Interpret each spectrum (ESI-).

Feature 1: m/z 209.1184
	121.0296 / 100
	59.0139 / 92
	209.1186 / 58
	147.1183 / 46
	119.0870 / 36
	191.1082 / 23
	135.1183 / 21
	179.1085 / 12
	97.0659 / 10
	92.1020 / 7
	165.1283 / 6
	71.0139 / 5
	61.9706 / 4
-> The ion is C12H17O3-. Collision energy 27.5.
Annotated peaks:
209.1186: C12H17O3- (precursor)
191.1082: C12H15O2-
179.1085: C11H15O2-
165.1283: C11H17O-
147.1183: C11H15-
135.1183: C10H15-
121.0296: C7H5O2-
119.0870: C9H11-
97.0659: C6H9O-
71.0139: C3H3O2-
59.0139: C2H3O2-

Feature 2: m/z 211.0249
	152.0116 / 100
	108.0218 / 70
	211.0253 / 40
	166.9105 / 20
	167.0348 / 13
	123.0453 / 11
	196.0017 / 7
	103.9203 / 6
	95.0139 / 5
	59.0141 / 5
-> C9H7O6-; most likely C9H8O6 as [M-H]-. No structure assigned. Class: Benzene and substituted derivatives. Collision energy 27.5.
Annotated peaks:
211.0253: C9H7O6- (precursor)
167.0348: C8H7O4-
152.0116: C7H4O4-•
123.0453: C7H7O2-
108.0218: C6H4O2-•
95.0139: C5H3O2-
59.0141: C2H3O2-
Chance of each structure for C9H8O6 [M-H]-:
0.25 5-Carboxyvanillic acid, COc1cc(C(=O)O)cc(C(=O)O)c1O
0.75 none of these

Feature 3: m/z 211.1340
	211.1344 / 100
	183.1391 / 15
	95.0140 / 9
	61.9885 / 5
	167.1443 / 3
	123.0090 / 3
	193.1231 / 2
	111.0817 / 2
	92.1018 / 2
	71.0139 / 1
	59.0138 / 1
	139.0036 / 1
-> The ion is C12H19O3-. Collision energy 27.5.
Annotated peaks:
211.1344: C12H19O3- (precursor)
193.1231: C12H17O2-
183.1391: C11H19O2-
167.1443: C11H19O-
111.0817: C7H11O-
95.0140: C5H3O2-
71.0139: C3H3O2-
59.0138: C2H3O2-

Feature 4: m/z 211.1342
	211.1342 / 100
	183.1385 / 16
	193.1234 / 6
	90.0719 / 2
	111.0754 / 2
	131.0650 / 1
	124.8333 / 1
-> C12H19O3-; most likely C12H20O3 as [M-H]-. No structure assigned. Collision energy 27.5.
Annotated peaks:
211.1342: C12H19O3- (precursor)
193.1234: C12H17O2-
183.1385: C11H19O2-

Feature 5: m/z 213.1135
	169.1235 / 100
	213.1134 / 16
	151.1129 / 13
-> C11H17O4-; most likely C11H18O4 as [M-H]-. No structure assigned. Collision energy 27.5.
Annotated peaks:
213.1134: C11H17O4- (precursor)
169.1235: C10H17O2-
151.1129: C10H15O-

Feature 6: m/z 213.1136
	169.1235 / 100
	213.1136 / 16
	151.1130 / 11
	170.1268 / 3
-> C11H17O4-; most likely C11H18O4 as [M-H]-. No structure assigned. Collision energy 27.5.
Annotated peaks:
213.1136: C11H17O4- (precursor)
169.1235: C10H17O2-
151.1130: C10H15O-

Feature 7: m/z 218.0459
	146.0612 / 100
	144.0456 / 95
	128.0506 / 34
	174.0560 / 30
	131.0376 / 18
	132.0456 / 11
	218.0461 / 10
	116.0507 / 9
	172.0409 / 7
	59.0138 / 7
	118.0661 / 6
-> The ion is C11H8NO4-. Class: Indoles and derivatives. Collision energy 27.5.
Annotated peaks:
218.0461: C11H8NO4- (precursor)
174.0560: C10H8NO2-
172.0409: C10H6NO2-
146.0612: C9H8NO-
144.0456: C9H6NO-
132.0456: C8H6NO-
131.0376: C8H5NO-•
128.0506: C9H6N-
118.0661: C8H8N-
116.0507: C8H6N-
59.0138: C2H3O2-

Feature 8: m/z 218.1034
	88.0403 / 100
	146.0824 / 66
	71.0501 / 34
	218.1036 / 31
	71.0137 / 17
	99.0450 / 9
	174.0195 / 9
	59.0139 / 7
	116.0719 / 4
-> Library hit: pantothenic acid; C9H17NO5; [M-H]-; CC(C)(CO)C(O)C(=O)NCCC(=O)O. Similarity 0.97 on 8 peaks. Collision energy 27.5.
Annotated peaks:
218.1036: C9H16NO5- (precursor)
146.0824: C6H12NO3- from *NC(=O)C(O)C(C)(C)CO
116.0719: C5H10NO2-
99.0450: C5H7O2-
88.0403: C3H6NO2-
71.0501: C4H7O- from *C(C)(C)CO
71.0137: C3H3O2-
59.0139: C2H3O2- acetate or sugar cross-ring ion

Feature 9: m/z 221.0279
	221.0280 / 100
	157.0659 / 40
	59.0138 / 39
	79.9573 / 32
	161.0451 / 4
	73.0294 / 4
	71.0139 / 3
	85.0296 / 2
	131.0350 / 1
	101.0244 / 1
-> C11H9O3S-; most likely C11H10O3S as [M-H]-. No structure assigned. Class: Naphthalenes. Collision energy 27.5.
Annotated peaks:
221.0280: C11H9O3S- (precursor)
157.0659: C11H9O-
85.0296: C4H5O2-
73.0294: C3H5O2-
71.0139: C3H3O2-
59.0138: C2H3O2-
Chance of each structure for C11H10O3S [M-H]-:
0.24 2-methylnaphthalene-1-sulfonic acid, Cc1ccc2ccccc2c1S(=O)(=O)O
0.05 4-Methyl-1-naphthalenesulfonic acid, Cc1ccc(S(=O)(=O)O)c2ccccc12
0.04 6-methylnaphthalene-2-sulfonic acid, Cc1ccc2cc(S(=O)(=O)O)ccc2c1
0.04 5-methylnaphthalene-1-sulfonic acid, Cc1cccc2c(S(=O)(=O)O)cccc12
0.63 none of these

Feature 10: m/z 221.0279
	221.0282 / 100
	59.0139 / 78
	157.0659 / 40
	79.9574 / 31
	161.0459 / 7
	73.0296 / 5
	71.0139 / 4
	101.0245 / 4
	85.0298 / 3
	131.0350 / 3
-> C11H9O3S-; most likely C11H10O3S as [M-H]-. No structure assigned. Class: Naphthalenes. Collision energy 27.5.
Annotated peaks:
221.0282: C11H9O3S- (precursor)
157.0659: C11H9O-
101.0245: C4H5O3-
85.0298: C4H5O2-
73.0296: C3H5O2-
71.0139: C3H3O2-
59.0139: C2H3O2-
Chance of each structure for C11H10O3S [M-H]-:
0.24 2-methylnaphthalene-1-sulfonic acid, Cc1ccc2ccccc2c1S(=O)(=O)O
0.05 4-Methyl-1-naphthalenesulfonic acid, Cc1ccc(S(=O)(=O)O)c2ccccc12
0.04 6-methylnaphthalene-2-sulfonic acid, Cc1ccc2cc(S(=O)(=O)O)ccc2c1
0.04 5-methylnaphthalene-1-sulfonic acid, Cc1cccc2c(S(=O)(=O)O)cccc12
0.63 none of these

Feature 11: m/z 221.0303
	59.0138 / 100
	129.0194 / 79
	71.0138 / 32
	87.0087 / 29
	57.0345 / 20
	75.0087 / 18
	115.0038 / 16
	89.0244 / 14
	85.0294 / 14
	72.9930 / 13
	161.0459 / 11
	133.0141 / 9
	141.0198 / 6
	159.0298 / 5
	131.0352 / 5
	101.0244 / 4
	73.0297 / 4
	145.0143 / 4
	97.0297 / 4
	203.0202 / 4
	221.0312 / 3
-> C7H9O8-; most likely C7H10O8 as [M-H]-. No structure assigned. Collision energy 27.5.
Annotated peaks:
221.0312: C7H9O8- (precursor)
159.0298: C6H7O5-
145.0143: C5H5O5-
141.0198: C6H5O4-
133.0141: C4H5O5-
131.0352: C5H7O4-
129.0194: C5H5O4-
115.0038: C4H3O4-
101.0244: C4H5O3-
97.0297: C5H5O2-
89.0244: C3H5O3-
87.0087: C3H3O3-
85.0294: C4H5O2-
75.0087: C2H3O3-
73.0297: C3H5O2-
72.9930: C2HO3-
71.0138: C3H3O2-
59.0138: C2H3O2-
57.0345: C3H5O-
Chance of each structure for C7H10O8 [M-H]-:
0.04 3-Deoxy-lyxo-heptulosaric acid, O=C(O)C1OC(O)(C(=O)O)CC(O)C1O
0.04 2,3,4-trihydroxy-6-oxoheptanedioic acid, O=C(O)C(=O)CC(O)C(O)C(O)C(=O)O
0.03 2,3,4,5-tetrahydroxy-6,7-dioxoheptanoic acid, O=CC(=O)C(O)C(O)C(O)C(O)C(=O)O
0.03 3,4,5-trihydroxyoxane-2,6-dicarboxylic acid, O=C(O)C1OC(C(=O)O)C(O)C(O)C1O
0.86 none of these

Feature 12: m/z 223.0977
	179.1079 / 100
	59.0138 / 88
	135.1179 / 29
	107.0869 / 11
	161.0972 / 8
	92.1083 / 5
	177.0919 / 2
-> C12H15O4-; most likely C12H16O4 as [M-H]-. No structure assigned. Collision energy 27.5.
Annotated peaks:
179.1079: C11H15O2-
161.0972: C11H13O-
135.1179: C10H15-
107.0869: C8H11-
59.0138: C2H3O2-

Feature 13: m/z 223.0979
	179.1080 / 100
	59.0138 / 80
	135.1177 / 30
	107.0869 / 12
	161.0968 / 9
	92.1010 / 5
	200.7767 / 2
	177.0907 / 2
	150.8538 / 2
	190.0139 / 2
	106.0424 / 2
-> C12H15O4-; most likely C12H16O4 as [M-H]-. No structure assigned. Collision energy 27.5.
Annotated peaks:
179.1080: C11H15O2-
161.0968: C11H13O-
135.1177: C10H15-
107.0869: C8H11-
59.0138: C2H3O2-

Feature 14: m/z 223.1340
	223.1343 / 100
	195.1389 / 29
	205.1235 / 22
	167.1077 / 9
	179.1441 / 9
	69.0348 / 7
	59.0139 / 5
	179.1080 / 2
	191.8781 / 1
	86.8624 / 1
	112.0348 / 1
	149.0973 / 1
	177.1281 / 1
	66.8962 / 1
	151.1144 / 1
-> The ion is C13H19O3-. Class: Fatty Acyls. Collision energy 27.5.
Annotated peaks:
223.1343: C13H19O3- (precursor)
205.1235: C13H17O2-
195.1389: C12H19O2-
179.1441: C12H19O-
179.1080: C11H15O2-
177.1281: C12H17O-
167.1077: C10H15O2-
149.0973: C10H13O-
69.0348: C4H5O-
59.0139: C2H3O2-

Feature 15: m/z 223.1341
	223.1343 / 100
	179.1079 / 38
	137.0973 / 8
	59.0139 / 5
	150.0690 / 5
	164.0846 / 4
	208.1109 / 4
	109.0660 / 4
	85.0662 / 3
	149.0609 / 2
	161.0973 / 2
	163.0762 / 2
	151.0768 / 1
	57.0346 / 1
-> The ion is C13H19O3-. Collision energy 27.5.
Annotated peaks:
223.1343: C13H19O3- (precursor)
179.1079: C11H15O2-
163.0762: C10H11O2-
161.0973: C11H13O-
150.0690: C9H10O2-•
149.0609: C9H9O2-
137.0973: C9H13O-
109.0660: C7H9O-
85.0662: C5H9O-
59.0139: C2H3O2-

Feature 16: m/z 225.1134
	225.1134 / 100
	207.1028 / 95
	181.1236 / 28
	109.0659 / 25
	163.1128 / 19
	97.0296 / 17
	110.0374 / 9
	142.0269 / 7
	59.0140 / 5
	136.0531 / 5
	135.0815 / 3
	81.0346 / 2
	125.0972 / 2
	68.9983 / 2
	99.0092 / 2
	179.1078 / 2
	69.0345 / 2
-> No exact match. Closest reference: 5-(4-methyl-5-oxo-2H-furan-3-yl)pentanoic acid, CC1=C(CCCCC(=O)O)COC1=O ([M-H]- 197.0819), shifted by +28.0313 (+C2H4). So [M-H]- of C12H18O4. The link is tentative. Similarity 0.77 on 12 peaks. Collision energy 27.5.
Annotated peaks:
225.1134: C12H17O4- (precursor)
207.1028: C12H15O3-
181.1236: C11H17O2-
179.1078: C11H15O2-
163.1128: C11H15O-
135.0815: C9H11O-
125.0972: C8H13O-
109.0659: C7H9O-
97.0296: C5H5O2-
81.0346: C5H5O-
69.0345: C4H5O-
59.0140: C2H3O2-

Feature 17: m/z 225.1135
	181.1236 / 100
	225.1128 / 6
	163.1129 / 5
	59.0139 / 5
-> C12H17O4-; most likely C12H18O4 as [M-H]-. No structure assigned. Collision energy 27.5.
Annotated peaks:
225.1128: C12H17O4- (precursor)
181.1236: C11H17O2-
163.1129: C11H15O-
59.0139: C2H3O2-

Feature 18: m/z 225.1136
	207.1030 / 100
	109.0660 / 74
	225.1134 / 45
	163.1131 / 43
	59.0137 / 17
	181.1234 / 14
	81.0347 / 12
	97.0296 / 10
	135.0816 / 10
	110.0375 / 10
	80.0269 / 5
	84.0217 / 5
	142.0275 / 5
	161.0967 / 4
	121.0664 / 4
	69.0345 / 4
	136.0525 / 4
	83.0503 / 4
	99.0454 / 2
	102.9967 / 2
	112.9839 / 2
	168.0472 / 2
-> C12H17O4-; most likely C12H18O4 as [M-H]-. No structure assigned. Collision energy 27.5.
Annotated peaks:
225.1134: C12H17O4- (precursor)
207.1030: C12H15O3-
181.1234: C11H17O2-
163.1131: C11H15O-
161.0967: C11H13O-
135.0816: C9H11O-
110.0375: C6H6O2-•
109.0660: C7H9O-
97.0296: C5H5O2-
81.0347: C5H5O-
59.0137: C2H3O2-
Chance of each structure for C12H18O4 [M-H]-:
0.16 7-(2-hydroxy-5-oxocyclopenten-1-yl)heptanoic acid, O=C(O)CCCCCCC1=C(O)CCC1=O
0.07 6-(2-formyl-5-oxocyclopentyl)hexanoic acid, O=CC1CCC(=O)C1CCCCCC(=O)O
0.03 7-(4-hydroxy-5-oxocyclopenten-1-yl)heptanoic acid, O=C(O)CCCCCCC1=CCC(O)C1=O
0.74 none of these

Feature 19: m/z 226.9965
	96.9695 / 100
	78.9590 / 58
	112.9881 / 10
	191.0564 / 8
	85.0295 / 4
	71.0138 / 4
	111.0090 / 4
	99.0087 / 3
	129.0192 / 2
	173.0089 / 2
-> C5H8O8P-; most likely C5H9O8P as [M-H]-. No structure assigned. Collision energy 27.5.
Annotated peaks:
112.9881: C4HO4-
96.9695: H2O4P-
85.0295: C4H5O2-
78.9590: O3P-

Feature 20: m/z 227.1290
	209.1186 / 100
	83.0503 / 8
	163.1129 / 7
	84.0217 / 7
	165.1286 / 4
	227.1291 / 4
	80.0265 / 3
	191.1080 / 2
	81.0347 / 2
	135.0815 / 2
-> The ion is C12H19O4-. Collision energy 27.5.
Annotated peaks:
227.1291: C12H19O4- (precursor)
209.1186: C12H17O3-
165.1286: C11H17O-
163.1129: C11H15O-
83.0503: C5H7O-

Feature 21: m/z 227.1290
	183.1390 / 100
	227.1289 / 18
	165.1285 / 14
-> The ion is C12H19O4-. Class: Fatty Acyls. Collision energy 27.5.
Annotated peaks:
227.1289: C12H19O4- (precursor)
183.1390: C11H19O2-
165.1285: C11H17O-

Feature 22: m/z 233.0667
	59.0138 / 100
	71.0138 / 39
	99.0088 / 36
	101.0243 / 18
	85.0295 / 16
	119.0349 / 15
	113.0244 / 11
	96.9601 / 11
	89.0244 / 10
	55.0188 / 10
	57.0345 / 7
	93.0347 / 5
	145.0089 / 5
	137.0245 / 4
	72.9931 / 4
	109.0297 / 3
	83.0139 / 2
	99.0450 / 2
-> C9H13O7-; most likely C9H14O7 as [M-H]-. No structure assigned. Collision energy 27.5.
Annotated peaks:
137.0245: C7H5O3-
119.0349: C4H7O4-
113.0244: C5H5O3-
101.0243: C4H5O3-
99.0088: C4H3O3-
93.0347: C6H5O-
89.0244: C3H5O3-
85.0295: C4H5O2-
71.0138: C3H3O2-
59.0138: C2H3O2-
57.0345: C3H5O-
55.0188: C3H3O-

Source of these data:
Study organism: Alsophila spinulosa
Instrument: Q Exactive
Data set: Reference metabolome of Alsophila spinulosa, several tissues, redundant spectra removed
